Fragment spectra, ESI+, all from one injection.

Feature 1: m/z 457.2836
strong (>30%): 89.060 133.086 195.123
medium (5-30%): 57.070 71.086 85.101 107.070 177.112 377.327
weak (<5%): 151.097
Likely formula C21H44O8S ([M+H]+, ion C21H45O8S+). Class: Organic sulfuric acids and derivatives. Elutes at 325 s.
Structure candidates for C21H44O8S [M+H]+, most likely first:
CCCCCCCCCCCCCOCCOCCOCCOCCOS(=O)(=O)O: 0.48
none of these: 0.52
Peaks:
57.070: C4H9+
71.086: C5H11+
85.101: C6H13+
89.060: C4H9O2+
107.070: C4H11O3+
133.086: C6H13O3+
151.097: C6H15O4+
177.112: C8H17O4+
195.123: C8H19O5+
377.327: C21H45O5+ (loss of SO3)

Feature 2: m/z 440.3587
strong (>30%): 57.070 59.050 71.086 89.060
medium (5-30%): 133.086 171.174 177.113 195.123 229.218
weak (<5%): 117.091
Likely formula C22H46O7 ([M+NH4]+, ion C22H50NO7+). Class: Organooxygen compounds. Elutes at 311 s.
Structure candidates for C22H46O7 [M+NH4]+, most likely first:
CCCCCCCCOCC(C)OCC(C)OCCOCCOCCOCCO (in silico): 0.19
CCCCC(CC)COCC(C)OCC(C)OCCOCCOCCOCCO (in silico): 0.03
none of these: 0.78
Peaks:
57.070: C4H9+
59.050: C3H7O+
71.086: C5H11+
89.060: C4H9O2+
117.091: C6H13O2+
133.086: C6H13O3+
171.174: C11H23O+
177.113: C8H17O4+
195.123: C8H19O5+

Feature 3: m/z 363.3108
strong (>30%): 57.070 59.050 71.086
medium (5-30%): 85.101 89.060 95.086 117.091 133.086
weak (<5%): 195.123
Ion formula C20H43O5+; adduct and structure open. Class: Organooxygen compounds. Elutes at 351 s.
Peaks:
57.070: C4H9+
59.050: C3H7O+
71.086: C5H11+
85.101: C6H13+
95.086: C7H11+
117.091: C6H13O2+
195.123: C8H19O5+ (loss of C12H24)

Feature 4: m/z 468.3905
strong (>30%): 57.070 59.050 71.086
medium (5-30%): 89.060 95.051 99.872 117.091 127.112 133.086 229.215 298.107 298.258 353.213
Likely formula C24H50O7 ([M+NH4]+, ion C24H54NO7+). Elutes at 344 s.
Structure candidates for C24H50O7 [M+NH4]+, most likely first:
CCCCCCCCOCC(C)OCC(C)OCC(C)OCC(C)OCCOCCO (in silico): 0.11
CCCCC(CC)COCC(C)OCC(C)OCC(C)OCC(C)OCCOCCO (in silico): 0.03
none of these: 0.86
Peaks:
57.070: C4H9+
59.050: C3H7O+
71.086: C5H11+
117.091: C6H13O2+
127.112: C8H15O+

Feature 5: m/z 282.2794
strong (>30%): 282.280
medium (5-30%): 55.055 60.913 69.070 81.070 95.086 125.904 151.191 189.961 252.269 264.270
Ion formula C18H36NO+; adduct and structure open. Elutes at 305 s.
Peaks:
55.055: C4H7+
69.070: C5H9+
81.070: C6H9+
95.086: C7H11+ (loss of C11H25NO)
252.269: C17H34N+ (loss of CH2O)
264.270: C18H34N+ (loss of H2O)
282.280: C18H36NO+ (precursor)

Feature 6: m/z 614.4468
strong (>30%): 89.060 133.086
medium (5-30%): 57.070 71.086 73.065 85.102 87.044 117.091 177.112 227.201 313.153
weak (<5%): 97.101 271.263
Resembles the [M+NH4]+ spectrum of Polidocanol (CCCCCCCCCCCCOCCOCCOCCOCCOCCOCCOCCOCCOCCO, m/z 600.4681); the precursor differs by +O -H2. (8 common, 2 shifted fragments) Ion C30H64NO11+, neutral C30H60O11. The formula is firmer than the structure. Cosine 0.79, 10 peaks. Elutes at 335 s.
Peaks:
57.070: C4H9+
71.086: C5H11+
73.065: C4H9O+
85.102: C6H13+
87.044: C4H7O2+
89.060: C4H9O2+
97.101: C7H13+
117.091: C6H13O2+
133.086: C6H13O3+
177.112: C8H17O4+
227.201: C14H27O2+

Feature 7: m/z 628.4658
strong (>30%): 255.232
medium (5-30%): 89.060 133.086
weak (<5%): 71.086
Likely formula C31H62O11 ([M+NH4]+, ion C31H66NO11+). Elutes at 348 s.
Structure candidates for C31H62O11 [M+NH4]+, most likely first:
CCCCCCCCCCCCCC(=O)OCCOCCOCCOCC(O)COCCOCCOCCOCCO (in silico): 0.07
CCCCCCCCCCCCCC(=O)OCCOCCOCCOCCOCC(O)COCCOCCOCCO (in silico): 0.06
none of these: 0.87
Peaks:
71.086: C5H11+
89.060: C4H9O2+
133.086: C6H13O3+
255.232: C16H31O2+

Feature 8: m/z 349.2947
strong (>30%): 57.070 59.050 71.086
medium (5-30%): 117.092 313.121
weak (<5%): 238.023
Likely formula C19H40O5 ([M+H]+, ion C19H41O5+). Class: Organooxygen compounds. Elutes at 332 s.
Peaks:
57.070: C4H9+
59.050: C3H7O+
71.086: C5H11+
117.092: C6H13O2+

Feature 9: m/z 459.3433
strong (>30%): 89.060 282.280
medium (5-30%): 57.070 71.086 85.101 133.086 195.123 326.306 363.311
Best ion formula, uncertain: C24H47N2O6+. Class: Carboxylic acids and derivatives. Elutes at 300 s.
Structure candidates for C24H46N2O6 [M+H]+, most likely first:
CCCCCCCCCCCCCCCC(=O)NCCN(CCOCC(=O)O)CC(=O)O: 0.12
none of these: 0.88
Peaks:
57.070: C4H9+
71.086: C5H11+
85.101: C6H13+
195.123: C8H19O5+
282.280: C18H36NO+ (loss of C6H11NO5)
326.306: C20H40NO2+ (loss of C4H7NO4)
363.311: C20H43O5+ (loss of C4H4N2O)

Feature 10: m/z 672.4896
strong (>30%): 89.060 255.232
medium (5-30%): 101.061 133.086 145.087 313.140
Likely formula C33H66O12 ([M+NH4]+, ion C33H70NO12+). Elutes at 349 s.
Structure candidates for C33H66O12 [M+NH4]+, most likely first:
CCCCCCCCCCCCCC(=O)OCCOCCOCCOCCOCC(O)COCCOCCOCCOCCO (in silico): 0.08
CCCCCCCCCCCCCC(=O)OCCOCCOCCOCCOCCOCC(O)COCCOCCOCCO (in silico): 0.04
none of these: 0.88
Peaks:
89.060: C4H9O2+
101.061: C5H9O2+
133.086: C6H13O3+
145.087: C7H13O3+
255.232: C16H31O2+

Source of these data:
Species: Homo sapiens
Acquired on: Q Exactive
Run details: material: skin swab
Study: Pharm vs Control Skin study
Keywords: Skin, Metabolomics, Drugs
Accession: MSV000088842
